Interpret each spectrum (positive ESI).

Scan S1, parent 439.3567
- 105.0691=54 (C8H9+)
- 107.0851=95 (C8H11+)
- 109.0637=13 (C7H9O+)
- 109.1012=100 (C8H13+)
- 117.0695=17 (C9H9+)
- 119.0842=82 (C9H11+)
- 121.0650=11 (C8H9O+)
- 121.1003=42
- 123.1158=29 (C9H15+)
- 131.0853=25 (C10H11+)
- 133.1008=44
- 135.1158=27 (C10H15+)
- 143.0851=34 (C11H11+)
- 145.1004=46 (C11H13+)
- 147.1161=55 (C11H15+)
- 149.0935=24
- 149.1309=11
- 157.1003=17 (C12H13+)
- 158.1073=16
- 159.1158=34 (C12H15+)
- 161.1337=34
- 163.1455=20
- 173.1333=34
- 175.1481=35 (C13H19+)
- 185.1292=15
- 195.1148=17
- 199.1483=19 (C15H19+)
- 231.1759=10
What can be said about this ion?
Composition C30H47O2+; not identified further. Confidence 1.00. RT 14.2 min.

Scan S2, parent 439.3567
- 105.0691=52 (C8H9+)
- 107.0846=100 (C8H11+)
- 109.0645=13 (C7H9O+)
- 109.1008=94 (C8H13+)
- 111.0807=17 (C7H11O+)
- 111.1153=14
- 119.0847=59 (C9H11+)
- 121.1003=42
- 123.1168=35 (C9H15+)
- 131.0857=12 (C10H11+)
- 133.1007=57
- 135.0797=21 (C9H11O+)
- 135.1152=72
- 137.0958=15 (C9H13O+)
- 137.1315=16 (C10H17+)
- 145.1003=38 (C11H13+)
- 147.1158=59 (C11H15+)
- 149.1317=45 (C11H17+)
- 157.0998=13 (C12H13+)
- 159.1153=24 (C12H15+)
- 163.1103=13 (C11H15O+)
- 169.1006=15 (C13H13+)
- 173.1347=11
- 187.1469=15 (C14H19+)
- 189.1256=11 (C13H17O+)
- 203.1412=11 (C14H19O+)
- 211.1447=12
- 257.1519=13 (C17H21O2+)
What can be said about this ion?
Composition C30H47O2+; not identified further. Confidence 1.00. RT 14.1 min.

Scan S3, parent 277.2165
- 103.0526=18
- 104.0621=12 (C8H8+•)
- 105.0696=100 (C8H9+)
- 107.0848=63 (C8H11+)
- 108.0559=35 (C7H8O+•)
- 109.0648=33 (C7H9O+)
- 117.0673=33
- 119.0844=100 (C9H11+)
- 121.0645=17 (C8H9O+)
- 123.0436=4 (C7H7O2+)
- 128.0608=10 (C10H8+•)
- 129.0703=20 (C10H9+)
- 133.0653=10 (C9H9O+)
- 135.0784=26
- 135.1180=18
- 137.0601=9 (C8H9O2+)
- 142.0775=6
- 143.0846=17 (C11H11+)
- 145.0976=8
- 151.1114=19 (C10H15O+)
- 155.0841=4
- 165.0680=9
- 165.1280=7
- 217.0996=19
- 219.0823=13
- 235.1126=5
- 259.1099=7
- 261.0899=14
What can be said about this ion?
Composition C18H29O2+; not identified further. Class: Prenol lipids. Confidence 1.00. RT 14.2 min.

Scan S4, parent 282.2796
- 100.0752=67 (C5H10NO+)
- 100.1116=23 (C6H14N+)
- 105.0699=12 (C8H9+)
- 107.0851=100 (C8H11+)
- 109.1012=22 (C8H13+)
- 110.0965=8 (C7H12N+)
- 111.0801=40 (C7H11O+)
- 111.1165=4 (C8H15+)
- 114.0899=14
- 114.1265=4 (C7H16N+)
- 119.0873=10
- 121.1002=30
- 123.1162=7 (C9H15+)
- 125.0961=9 (C8H13O+)
- 128.1419=5 (C8H18N+)
- 135.1157=12 (C10H15+)
- 139.1106=6 (C9H15O+)
- 240.2670=5 (C16H34N+ (C2H2O lost))
What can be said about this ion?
Composition C18H36NO+; not identified further. Confidence 1.00. RT 14.3 min.

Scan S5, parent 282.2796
- 100.0747=44 (C5H10NO+)
- 100.1137=7
- 105.0694=18 (C8H9+)
- 107.0851=100 (C8H11+)
- 109.1007=14 (C8H13+)
- 114.0933=10
- 114.1266=35 (C7H16N+)
- 117.0650=6
- 121.0994=21
- 123.1165=5 (C9H15+)
- 126.1255=14
- 135.1183=7
- 156.1742=6 (C10H22N+)
- 240.2664=7 (C16H34N+ (C2H2O lost))
Annotation?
Composition C18H36NO+; not identified further. Confidence 1.00. RT 14.4 min.

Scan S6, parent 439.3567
- 105.0692=35 (C8H9+)
- 107.0848=100 (C8H11+)
- 109.0650=17 (C7H9O+)
- 109.1006=88 (C8H13+)
- 111.0794=10 (C7H11O+)
- 111.1158=10 (C8H15+)
- 119.0847=60 (C9H11+)
- 121.1001=60
- 123.0781=9
- 123.1168=20 (C9H15+)
- 125.0957=14 (C8H13O+)
- 131.0857=30 (C10H11+)
- 133.1009=52
- 135.0784=11
- 135.1167=44 (C10H15+)
- 137.0947=18 (C9H13O+)
- 143.0849=9 (C11H11+)
- 145.1019=32
- 147.1165=29 (C11H15+)
- 149.0956=20 (C10H13O+)
- 149.1315=24 (C11H17+)
- 157.1014=12 (C12H13+)
- 159.1170=52 (C12H15+)
- 161.1301=16
- 173.1319=28 (C13H17+)
- 185.1332=9
- 187.1473=9 (C14H19+)
- 201.1629=9 (C15H21+)
Which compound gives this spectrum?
Composition C30H47O2+; not identified further. Confidence 1.00. RT 14.3 min.

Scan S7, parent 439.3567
- 105.0697=40 (C8H9+)
- 107.0853=99 (C8H11+)
- 109.0640=18 (C7H9O+)
- 109.1010=100 (C8H13+)
- 119.0844=63 (C9H11+)
- 121.0621=18
- 121.1001=27
- 123.0789=18
- 123.1162=27 (C9H15+)
- 125.0960=11 (C8H13O+)
- 131.0840=19
- 133.1006=64
- 134.1100=14
- 135.0787=19
- 135.1152=40
- 137.0945=12
- 137.1312=13 (C10H17+)
- 143.0849=12 (C11H11+)
- 145.1007=48 (C11H13+)
- 147.1165=24 (C11H15+)
- 149.0966=28
- 157.1014=35 (C12H13+)
- 159.1170=12 (C12H15+)
- 161.1330=15
- 169.0995=18
- 171.1172=22 (C13H15+)
- 175.1486=23 (C13H19+)
- 187.1472=12 (C14H19+)
Which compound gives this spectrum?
Composition C30H47O2+; not identified further. Confidence 1.00. RT 14.1 min.

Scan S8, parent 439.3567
- 105.0696=54 (C8H9+)
- 107.0850=100 (C8H11+)
- 109.0642=15 (C7H9O+)
- 109.1005=83 (C8H13+)
- 117.0683=22
- 119.0847=57 (C9H11+)
- 121.0638=18 (C8H9O+)
- 121.1002=40
- 123.1160=31 (C9H15+)
- 131.0859=18 (C10H11+)
- 133.1008=64
- 135.1160=21 (C10H15+)
- 137.0951=15 (C9H13O+)
- 143.0847=17 (C11H11+)
- 145.1012=35 (C11H13+)
- 147.1163=25 (C11H15+)
- 149.0944=39
- 149.1314=29 (C11H17+)
- 151.1120=10 (C10H15O+)
- 157.1004=25 (C12H13+)
- 159.1158=21 (C12H15+)
- 161.1297=17
- 169.0985=12
- 173.1312=11 (C13H17+)
- 185.1311=10 (C14H17+)
- 187.1477=13 (C14H19+)
- 217.1947=9 (C16H25+)
- 227.1785=12 (C17H23+)
Identity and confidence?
Composition C30H47O2+; not identified further. Confidence 1.00. RT 14.4 min.

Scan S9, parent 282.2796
- 100.0761=22 (C5H10NO+)
- 100.1133=4
- 102.0896=10
- 105.0699=14 (C8H9+)
- 107.0851=100 (C8H11+)
- 108.0816=5
- 109.1009=12 (C8H13+)
- 111.0792=28 (C7H11O+)
- 114.0898=11
- 115.0554=7
- 121.0999=12
- 125.0962=11 (C8H13O+)
- 127.9042=5
- 135.1182=6
- 139.1098=7
- 160.1130=5
Which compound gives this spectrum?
Composition C18H36NO+; not identified further. Confidence 1.00. RT 14.3 min.

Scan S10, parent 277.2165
- 103.0558=7
- 105.0699=100 (C8H9+)
- 107.0483=16 (C7H7O+)
- 107.0851=98 (C8H11+)
- 108.0570=12 (C7H8O+•)
- 109.0650=8 (C7H9O+)
- 109.1015=27 (C8H13+)
- 111.0780=17
- 117.0703=18 (C9H9+)
- 119.0859=54 (C9H11+)
- 131.0555=10
- 131.0824=30
- 133.1005=19
- 135.0794=15 (C9H11O+)
- 135.1160=10 (C10H15+)
- 136.0885=14 (C9H12O+•)
- 156.0953=12
- 163.1059=11
- 191.0841=22
Best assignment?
Composition C18H29O2+; not identified further. Class: Prenol lipids. Confidence 1.00. RT 14.1 min.

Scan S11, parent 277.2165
- 103.0527=6
- 105.0696=100 (C8H9+)
- 107.0479=23 (C7H7O+)
- 107.0851=66 (C8H11+)
- 109.0648=23 (C7H9O+)
- 111.0417=13
- 117.0703=14 (C9H9+)
- 119.0841=33 (C9H11+)
- 121.0646=14 (C8H9O+)
- 121.0994=7
- 123.0819=11
- 129.0673=15
- 131.0859=21 (C10H11+)
- 133.0646=7 (C9H9O+)
- 135.1142=11
- 145.0641=5 (C10H9O+)
- 164.1007=5
- 233.0972=7
- 245.0970=5
What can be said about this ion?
Composition C18H29O2+; not identified further. Class: Prenol lipids. Confidence 1.00. RT 14.1 min.

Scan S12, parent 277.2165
- 103.0532=15 (C8H7+)
- 105.0697=100 (C8H9+)
- 107.0487=23 (C7H7O+)
- 107.0853=38 (C8H11+)
- 108.0590=6
- 109.0650=4 (C7H9O+)
- 109.1007=11 (C8H13+)
- 111.0424=6
- 115.0554=7
- 117.0674=7
- 119.0865=16
- 121.0651=10 (C8H9O+)
- 123.1164=5 (C9H15+)
- 128.0598=5
- 131.0847=4 (C10H11+)
- 133.1003=19
- 145.0970=9
- 165.1299=4
- 169.1030=6
- 186.1038=6
- 202.0793=4
- 221.1258=7
- 261.0926=5
Annotation?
Composition C18H29O2+; not identified further. Class: Prenol lipids. Confidence 1.00. RT 14.1 min.

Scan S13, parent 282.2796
- 100.0740=84
- 100.1115=23 (C6H14N+)
- 102.0894=11
- 105.0689=22 (C8H9+)
- 107.0850=100 (C8H11+)
- 109.1001=36 (C8H13+)
- 110.0972=27
- 111.0797=59 (C7H11O+)
- 112.0751=6 (C6H10NO+)
- 114.0902=37 (C6H12NO+)
- 114.1265=15 (C7H16N+)
- 119.0839=10
- 121.1000=25
- 123.1139=22
- 124.1120=11 (C8H14N+)
- 125.0961=17 (C8H13O+)
- 135.1159=11 (C10H15+)
- 138.1255=15
- 139.1096=7
- 140.1432=9 (C9H18N+)
- 142.1599=5
- 143.0847=9
- 144.0872=6
- 153.1284=8
- 156.1794=5
- 167.1402=8
- 238.2508=5 (C16H32N+ (C2H4O lost))
- 240.2669=13 (C16H34N+ (C2H2O lost))
What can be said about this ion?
Composition C18H36NO+; not identified further. Confidence 1.00. RT 14.4 min.

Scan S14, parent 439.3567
- 105.0698=70 (C8H9+)
- 107.0849=100 (C8H11+)
- 109.0646=34 (C7H9O+)
- 109.1014=90 (C8H13+)
- 117.0699=15 (C9H9+)
- 119.0852=53 (C9H11+)
- 121.0651=30 (C8H9O+)
- 121.1000=59
- 123.1162=21 (C9H15+)
- 125.0957=21 (C8H13O+)
- 129.0674=14
- 131.0836=15
- 133.1006=48
- 135.0804=16 (C9H11O+)
- 135.1154=45 (C10H15+)
- 143.0851=21 (C11H11+)
- 147.1163=51 (C11H15+)
- 149.0947=51 (C10H13O+)
- 149.1319=17 (C11H17+)
- 157.1008=24 (C12H13+)
- 159.1173=37
- 161.1333=15
- 171.1149=15
- 175.1449=15
- 183.1163=21 (C14H15+)
- 197.1331=18
- 199.1457=16
- 203.1741=26
Which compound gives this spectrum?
Composition C30H47O2+; not identified further. Confidence 1.00. RT 14.0 min.

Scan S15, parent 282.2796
- 100.0750=49 (C5H10NO+)
- 100.1118=30 (C6H14N+)
- 105.0697=18 (C8H9+)
- 107.0852=100 (C8H11+)
- 109.1013=48 (C8H13+)
- 110.0967=11 (C7H12N+)
- 111.0794=62 (C7H11O+)
- 111.1163=9 (C8H15+)
- 114.0901=42 (C6H12NO+)
- 114.1267=7 (C7H16N+)
- 121.1003=33
- 123.1168=11 (C9H15+)
- 125.0950=15 (C8H13O+)
- 135.1145=11
- 138.1287=5
- 196.2065=4
- 240.2719=5
What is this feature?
Composition C18H36NO+; not identified further. Confidence 1.00. RT 14.3 min.

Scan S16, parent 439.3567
- 105.0695=30 (C8H9+)
- 107.0855=100 (C8H11+)
- 109.0616=16
- 109.1010=88 (C8H13+)
- 119.0846=88 (C9H11+)
- 121.1000=19
- 127.1101=17
- 133.1004=54
- 135.1153=44
- 141.0697=13 (C11H9+)
- 143.0847=34 (C11H11+)
- 144.0921=13 (C11H12+•)
- 145.1000=50 (C11H13+)
- 147.1159=55 (C11H15+)
- 149.0942=35
- 149.1322=25 (C11H17+)
- 157.0993=17
- 159.1172=20 (C12H15+)
- 161.0945=21 (C11H13O+)
- 161.1297=23
- 163.1459=24
- 171.1153=25 (C13H15+)
- 173.1325=22 (C13H17+)
- 175.1465=26 (C13H19+)
- 183.1197=13
- 187.1471=25 (C14H19+)
- 189.1629=15 (C14H21+)
- 215.1772=15
Which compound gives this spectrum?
Composition C30H47O2+; not identified further. Confidence 1.00. RT 14.3 min.

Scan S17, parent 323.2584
- 105.0697=100 (C8H9+)
- 107.0479=9 (C7H7O+)
- 107.0850=93 (C8H11+)
- 109.0645=37 (C7H9O+)
- 109.1007=38 (C8H13+)
- 111.0788=8
- 117.0702=9 (C9H9+)
- 119.0849=52 (C9H11+)
- 121.1012=23
- 123.0789=15
- 123.1137=5
- 125.0960=13 (C8H13O+)
- 128.0635=8
- 129.0689=8 (C10H9+)
- 131.0843=22 (C10H11+)
- 133.0643=11 (C9H9O+)
- 133.1007=30
- 135.0797=5 (C9H11O+)
- 135.1153=7
- 142.0748=5
- 143.0845=11 (C11H11+)
- 145.1011=4 (C11H13+)
- 147.0786=6
- 147.1157=5 (C11H15+)
- 151.1109=4 (C10H15O+)
- 157.1003=5 (C12H13+)
- 159.1141=8
- 165.1260=26 (C11H17O+)
Identity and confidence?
Composition C20H35O3+; not identified further. Confidence 1.00. RT 14.1 min.

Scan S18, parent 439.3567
- 105.0695=49 (C8H9+)
- 107.0850=100 (C8H11+)
- 109.0652=15 (C7H9O+)
- 109.1010=65 (C8H13+)
- 111.0788=15
- 119.0843=67 (C9H11+)
- 121.1005=53
- 123.0800=11 (C8H11O+)
- 123.1170=26 (C9H15+)
- 131.0846=21 (C10H11+)
- 133.1005=74
- 135.0788=13
- 135.1154=39 (C10H15+)
- 137.0948=15 (C9H13O+)
- 143.0816=19
- 145.1007=25 (C11H13+)
- 147.1163=32 (C11H15+)
- 149.0969=16
- 149.1318=20 (C11H17+)
- 157.1004=16 (C12H13+)
- 159.1128=11
- 169.0999=11 (C13H13+)
- 173.1326=20 (C13H17+)
- 183.1157=9 (C14H15+)
- 199.1443=8
- 203.1783=13 (C15H23+)
- 211.1470=13 (C16H19+)
- 213.1638=15 (C16H21+)
Which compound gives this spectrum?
Composition C30H47O2+; not identified further. Confidence 1.00. RT 14.4 min.

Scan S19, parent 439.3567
- 105.0697=100 (C8H9+)
- 107.0851=75 (C8H11+)
- 109.0641=39 (C7H9O+)
- 109.0996=51
- 111.0798=16 (C7H11O+)
- 117.0689=14 (C9H9+)
- 119.0847=62 (C9H11+)
- 121.0999=45
- 123.1161=19 (C9H15+)
- 125.0960=14 (C8H13O+)
- 133.1005=57
- 135.0800=20 (C9H11O+)
- 135.1161=51 (C10H15+)
- 137.0947=15 (C9H13O+)
- 145.1016=57 (C11H13+)
- 147.1161=33 (C11H15+)
- 149.0955=13 (C10H13O+)
- 149.1313=37 (C11H17+)
- 157.1005=27 (C12H13+)
- 159.1172=22 (C12H15+)
- 161.0944=16
- 161.1336=33
- 169.0988=25
- 171.1182=16
- 173.1318=23 (C13H17+)
- 175.1115=12 (C12H15O+)
- 187.1456=12
- 213.1653=17
Best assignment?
Composition C30H47O2+; not identified further. Confidence 1.00. RT 14.1 min.

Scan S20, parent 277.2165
- 105.0700=100 (C8H9+)
- 106.0779=10 (C8H10+•)
- 107.0491=31 (C7H7O+)
- 107.0849=44 (C8H11+)
- 108.0556=10 (C7H8O+•)
- 108.0889=17
- 109.0636=21 (C7H9O+)
- 111.0420=28
- 119.0847=27 (C9H11+)
- 121.0630=9
- 121.1012=17
- 123.0791=22 (C8H11O+)
- 128.0600=9
- 129.0703=15 (C10H9+)
- 131.0899=8
- 133.1006=34
- 137.0583=20 (C8H9O2+)
- 144.0929=17 (C11H12+•)
- 145.0999=26 (C11H13+)
- 147.1157=14 (C11H15+)
- 151.1132=7
- 157.1045=11
- 158.0726=16
- 161.1298=8
- 171.1185=9
- 197.0988=6
- 220.1295=16
Annotation?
Composition C18H29O2+; not identified further. Class: Prenol lipids. Confidence 1.00. RT 14.3 min.

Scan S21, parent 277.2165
- 105.0696=100 (C8H9+)
- 107.0490=12 (C7H7O+)
- 107.0705=11
- 107.0848=52 (C8H11+)
- 108.0565=11 (C7H8O+•)
- 109.0654=13 (C7H9O+)
- 109.0983=11
- 111.0817=7
- 111.9798=7
- 115.0517=11
- 117.0685=13
- 119.0478=16 (C8H7O+)
- 119.0845=26 (C9H11+)
- 121.0998=55
- 128.0600=9
- 129.0683=18
- 131.0464=9
- 133.1004=16
- 135.0811=7
- 135.1145=12
- 137.0949=9 (C9H13O+)
- 146.1072=18
- 155.0871=7
- 163.1059=10
- 165.1248=11
- 178.0753=10
- 207.0800=7
- 215.1772=12
What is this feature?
Composition C18H29O2+; not identified further. Class: Prenol lipids. Confidence 1.00. RT 14.1 min.

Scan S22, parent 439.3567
- 105.0694=62 (C8H9+)
- 107.0850=79 (C8H11+)
- 109.0652=12 (C7H9O+)
- 109.1009=63 (C8H13+)
- 119.0846=100 (C9H11+)
- 121.1000=41
- 123.1177=26
- 125.0959=24 (C8H13O+)
- 129.0691=13 (C10H9+)
- 131.0857=35 (C10H11+)
- 133.1005=24
- 135.1172=32 (C10H15+)
- 137.0978=13
- 143.0852=23 (C11H11+)
- 145.1014=33 (C11H13+)
- 147.1159=27 (C11H15+)
- 149.0954=22 (C10H13O+)
- 149.1311=10 (C11H17+)
- 155.0845=14 (C12H11+)
- 157.1006=20 (C12H13+)
- 158.1078=18 (C12H14+•)
- 159.1163=24 (C12H15+)
- 161.1304=38
- 163.1104=12 (C11H15O+)
- 169.1006=10 (C13H13+)
- 173.1307=21
- 203.1783=11 (C15H23+)
- 213.1591=11
Which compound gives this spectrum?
Composition C30H47O2+; not identified further. Confidence 1.00. RT 14.1 min.

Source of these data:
Sample origin: Oldenlandia diffusa
MS platform: 6545 Q-TOF LC/MS
Preparation in this study: 50% ethanol extract; LC-Q-TOF (Agilent 6545), positive ion mode, data-dependent acquisition.
Sample: material: herbal medicine (traditional Chinese medicine) extract; extract: 50% ethanol
Project: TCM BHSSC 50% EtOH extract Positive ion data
Keywords: TCM, 50% EtOH extract
